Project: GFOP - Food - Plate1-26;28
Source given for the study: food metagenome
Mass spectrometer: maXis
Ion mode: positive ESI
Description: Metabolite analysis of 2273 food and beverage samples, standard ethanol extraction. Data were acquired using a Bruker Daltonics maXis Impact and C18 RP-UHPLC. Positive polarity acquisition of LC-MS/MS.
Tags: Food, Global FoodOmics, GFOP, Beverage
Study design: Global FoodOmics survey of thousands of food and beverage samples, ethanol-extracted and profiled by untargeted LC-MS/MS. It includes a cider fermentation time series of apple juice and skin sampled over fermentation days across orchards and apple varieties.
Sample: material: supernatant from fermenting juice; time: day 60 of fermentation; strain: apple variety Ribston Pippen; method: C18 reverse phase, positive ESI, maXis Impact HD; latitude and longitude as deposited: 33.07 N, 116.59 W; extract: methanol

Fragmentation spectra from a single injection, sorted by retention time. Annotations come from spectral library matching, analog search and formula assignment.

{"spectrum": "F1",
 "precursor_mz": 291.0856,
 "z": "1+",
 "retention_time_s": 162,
 "peaks": [[84.0457, 82], [86.0967, 54], [95.0506, 42], [111.0460, 51], [119.0488, 135, "C8H7O+"], [123.0438, 780, "C7H7O2+"], [124.0490, 48], [131.0019, 50], [139.0386, 999, "C7H7O3+"], [140.0400, 90], [143.0486, 95, "C10H7O+"], [147.0435, 624, "C9H7O2+"], [158.0819, 81], [161.0598, 189, "C10H9O2+"], [164.9826, 50], [165.0544, 76, "C9H9O3+"], [176.0901, 62], [177.0215, 61], [179.0708, 165, "C10H11O3+"], [195.0304, 55], [207.0663, 162], [215.0694, 84]]}
Interpretation: [M+H]+, C15H14O6, Oc1cc(O)c2c(c1)OC(c1ccc(O)c(O)c1)C(O)C2, epicatechin [level 2] Ambiguous: 3`,4,4`,5,7-Pentahydroxyflavan (Oc1cc(O)c2c(c1)OC(c1ccc(O)c(O)c1)CC2O) fits too.

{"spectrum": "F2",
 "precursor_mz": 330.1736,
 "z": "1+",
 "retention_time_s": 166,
 "peaks": [[86.0971, 153, "C5H12N+"], [95.0852, 90, "C7H11+"], [107.0854, 168, "C8H11+"], [121.1006, 480, "C9H13+"], [125.0965, 272, "C8H13O+"], [131.0862, 92, "C10H11+"], [135.0803, 340, "C9H11O+"], [147.1169, 92, "C11H15+"], [149.0957, 243, "C10H13O+"], [149.1322, 98, "C11H17+"], [153.0918, 106, "C9H13O2+"], [163.1109, 89, "C11H15O+"], [163.1476, 126, "C12H19+"], [167.1066, 619, "C10H15O2+"], [173.1324, 414, "C13H17+"], [185.1642, 86], [191.1431, 999, "C13H19O+"], [192.1463, 106], [197.0987, 104, "C11H17OS+"], [209.1526, 389, "C13H21O2+"], [241.1262, 654, "C13H21O2S+ loss of C3H7NO2"], [242.1286, 87]]}
Interpretation: C16H28NO4S+; most likely C16H27NO4S as [M+H]+. No structure assigned. (p = 0.97).
Ranked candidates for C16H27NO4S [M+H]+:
CC1=C(C(=O)CC(C)SCC(N)C(=O)O)C(C)(C)CC(O)C1 (in silico): 0.11
something else: 0.89

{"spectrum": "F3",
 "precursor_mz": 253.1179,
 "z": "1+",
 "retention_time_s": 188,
 "peaks": [[92.0503, 32], [130.0644, 60, "C9H8N+"], [133.0755, 69, "C8H9N2+"], [146.0833, 49], [147.0912, 895, "C9H11N2+"], [148.0967, 121], [161.1068, 999, "C10H13N2+ loss of C2H4O4"], [162.1121, 137], [165.1021, 150, "C9H13N2O+ loss of C3H4O3"], [175.0859, 180, "C10H11N2O+ loss of C2H6O3"], [189.1014, 127, "C11H13N2O+ loss of CH2O2 + H2O"], [193.0977, 99, "C10H13N2O2+ loss of C2H4O2"], [207.1127, 708, "C11H15N2O2+ loss of CH2O2"], [208.1138, 32], [217.0967, 112, "C12H13N2O2+ loss of 2 H2O"], [235.1073, 969, "C12H15N2O3+ loss of H2O"], [236.1086, 103]]}
Interpretation: C12H17N2O4+; most likely C12H16N2O4 as [M+H]+. No structure assigned. Likely class: Diazines. (p = 1.00).
Ranked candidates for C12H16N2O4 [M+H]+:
3-ethyl-2,5-pyrazinedipropanoic acid, CCc1nc(CCC(=O)O)cnc1CCC(=O)O: 0.43
Cc1nc(CCC(=O)O)c(C)nc1CCC(=O)O: 0.11
O=C(O)CCCc1cnc(CCCC(=O)O)cn1 (in silico): 0.03
something else: 0.43

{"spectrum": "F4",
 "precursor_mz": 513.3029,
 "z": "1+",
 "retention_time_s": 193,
 "peaks": [[86.0965, 321, "C5H12N+"], [116.0717, 93], [127.0477, 85], [144.0752, 101], [155.0463, 180], [166.0862, 31], [172.0705, 999], [173.0747, 76], [183.1024, 37], [199.1757, 54], [213.1219, 50], [229.1571, 38], [240.1325, 74], [257.1598, 385, "C11H21N4O3+"], [258.1571, 36], [267.1458, 35], [285.1564, 467], [286.1599, 100], [398.2323, 57]]}
Interpretation: C23H41N6O7+; most likely C23H40N6O7 as [M+H]+. No structure assigned. Likely class: Polypeptides. (p = 0.99)

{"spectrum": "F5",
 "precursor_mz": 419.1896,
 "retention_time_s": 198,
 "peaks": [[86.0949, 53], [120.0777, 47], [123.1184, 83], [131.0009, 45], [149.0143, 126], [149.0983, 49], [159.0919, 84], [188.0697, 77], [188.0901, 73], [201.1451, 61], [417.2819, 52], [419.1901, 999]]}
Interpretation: Unassigned.

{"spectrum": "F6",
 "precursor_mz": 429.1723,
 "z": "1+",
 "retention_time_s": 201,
 "peaks": [[139.0396, 22, "C7H7O3+"], [143.0327, 16], [151.0381, 34, "C8H7O3+"], [185.0423, 18], [201.1239, 18], [203.0519, 205, "C6H12NaO6+"], [204.0576, 16], [239.0961, 14], [245.0974, 18], [249.1086, 41, "C12H18NaO4+"], [257.1047, 15], [267.1201, 465, "C12H20NaO5+"], [268.1214, 53], [301.0983, 24], [309.1259, 15], [429.1735, 999, "C18H30NaO10+ (precursor)"]]}
Interpretation: C18H30NaO10+; most likely C18H30O10 as [M+Na]+. No structure assigned. (p = 0.97).
Ranked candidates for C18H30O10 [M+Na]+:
CC(CC=CCC(C)C(CC(=O)O)OC1OC(CO)C(O)C(O)C1O)C(=O)O: 0.10
something else: 0.90

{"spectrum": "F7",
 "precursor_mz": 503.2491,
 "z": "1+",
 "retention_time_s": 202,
 "peaks": [[107.0858, 65, "C8H11+"], [109.0652, 34], [109.1008, 44, "C8H13+"], [121.0985, 86], [133.0649, 45, "C9H9O+"], [133.1008, 999, "C10H13+"], [134.1040, 106], [135.0788, 187], [137.0953, 721, "C9H13O+"], [138.0986, 100], [149.0943, 41], [149.1324, 309, "C11H17+"], [151.1113, 122, "C10H15O+"], [163.1466, 69], [165.1275, 79, "C11H17O+"], [173.1319, 93, "C13H17+"], [191.1419, 780, "C13H19O+"], [192.1440, 134], [207.1399, 34], [209.1531, 614, "C13H21O2+"], [210.1556, 93]]}
Interpretation: The ion is C24H39O11+. Likely class: Fatty Acyls. (p = 1.00)

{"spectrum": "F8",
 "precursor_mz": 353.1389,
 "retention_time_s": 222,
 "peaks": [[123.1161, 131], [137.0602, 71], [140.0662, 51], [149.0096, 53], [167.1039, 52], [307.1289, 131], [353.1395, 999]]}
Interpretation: No confident match or formula.

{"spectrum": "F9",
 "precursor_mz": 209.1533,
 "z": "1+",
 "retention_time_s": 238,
 "peaks": [[79.0552, 69], [81.0705, 115, "C6H9+"], [91.0542, 119, "C7H7+"], [93.0686, 80], [95.0488, 78, "C6H7O+"], [95.0855, 107, "C7H11+"], [105.0700, 237, "C8H9+"], [106.0777, 65], [107.0849, 110, "C8H11+"], [109.0654, 291, "C7H9O+"], [119.0852, 203, "C9H11+ loss of C4H10O2"], [121.1017, 170, "C9H13+ loss of C4H8O2"], [122.0708, 65], [123.0234, 67], [123.0791, 305], [123.1164, 106, "C9H15+ loss of C4H6O2"], [145.0992, 70], [147.1173, 124, "C11H15+ loss of C2H6O2"], [149.0960, 158, "C10H13O+ loss of C3H8O"], [151.1116, 99, "C10H15O+ loss of C3H6O"], [165.1268, 999, "C11H17O+ loss of C2H4O"], [166.1314, 95]]}
Interpretation: The ion is C13H21O2+. (p = 1.00)

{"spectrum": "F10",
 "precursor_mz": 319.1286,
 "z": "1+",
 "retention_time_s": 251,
 "peaks": [[130.0642, 183, "C9H8N+"], [132.0799, 175, "C9H10N+"], [142.0645, 88, "C10H8N+"], [143.0726, 60], [156.0784, 37], [157.0757, 58, "C10H9N2+"], [158.0840, 62], [159.0916, 999, "C10H11N2+"], [160.0763, 66, "C10H10NO+"], [160.0934, 100], [169.0763, 38], [170.0602, 239, "C11H8NO+"], [174.0917, 40], [184.0751, 118, "C12H10NO+"], [185.0709, 436, "C11H9N2O+"], [186.0741, 45], [187.0868, 69, "C11H11N2O+"], [200.0703, 94, "C12H10NO2+"], [201.1015, 111, "C12H13N2O+"], [216.1010, 125, "C13H14NO2+"], [227.0810, 278, "C13H11N2O2+ loss of C3H8O3"], [245.0920, 214, "C13H13N2O3+ loss of C3H6O2"]]}
Interpretation: C16H19N2O5+; most likely C16H18N2O5 as [M+H]+. No structure assigned. (p = 0.99).
Ranked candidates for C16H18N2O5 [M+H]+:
CCOC(=O)C(Cc1c[nH]c2ccccc12)NC(=O)CC(=O)O (in silico): 0.19
something else: 0.81

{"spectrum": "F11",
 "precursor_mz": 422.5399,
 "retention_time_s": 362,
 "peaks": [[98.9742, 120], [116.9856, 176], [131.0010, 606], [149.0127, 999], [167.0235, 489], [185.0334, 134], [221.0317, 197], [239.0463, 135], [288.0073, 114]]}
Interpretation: No annotation.

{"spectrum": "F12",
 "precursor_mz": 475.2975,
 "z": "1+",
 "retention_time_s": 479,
 "peaks": [[147.1166, 42, "C11H15+"], [251.0452, 694], [252.0490, 100], [307.1093, 911, "C16H20O4P+"], [308.1104, 123], [363.1716, 999, "C20H28O4P+"], [364.1761, 229], [419.2332, 46, "C24H36O4P+ loss of C4H8"]]}
Interpretation: C28H44O4P+; most likely C28H43O4P as [M+H]+. No structure assigned. (p = 0.90).
Ranked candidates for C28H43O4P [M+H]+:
bis(2,4-ditert-butylphenyl) hydrogen phosphate, CC(C)(C)c1ccc(OP(=O)(O)Oc2ccc(C(C)(C)C)cc2C(C)(C)C)c(C(C)(C)C)c1: 0.30
bis(2,6-ditert-butylphenyl) hydrogen phosphate, CC(C)(C)c1cccc(C(C)(C)C)c1OP(=O)(O)Oc1c(C(C)(C)C)cccc1C(C)(C)C: 0.07
CC(C)(C)CC(C)(C)c1ccc(OP(=O)(O)Oc2ccc(C(C)(C)CC(C)(C)C)cc2)cc1: 0.04
bis(3,5-ditert-butylphenyl) hydrogen phosphate, CC(C)(C)c1cc(OP(=O)(O)Oc2cc(C(C)(C)C)cc(C(C)(C)C)c2)cc(C(C)(C)C)c1: 0.03
something else: 0.56
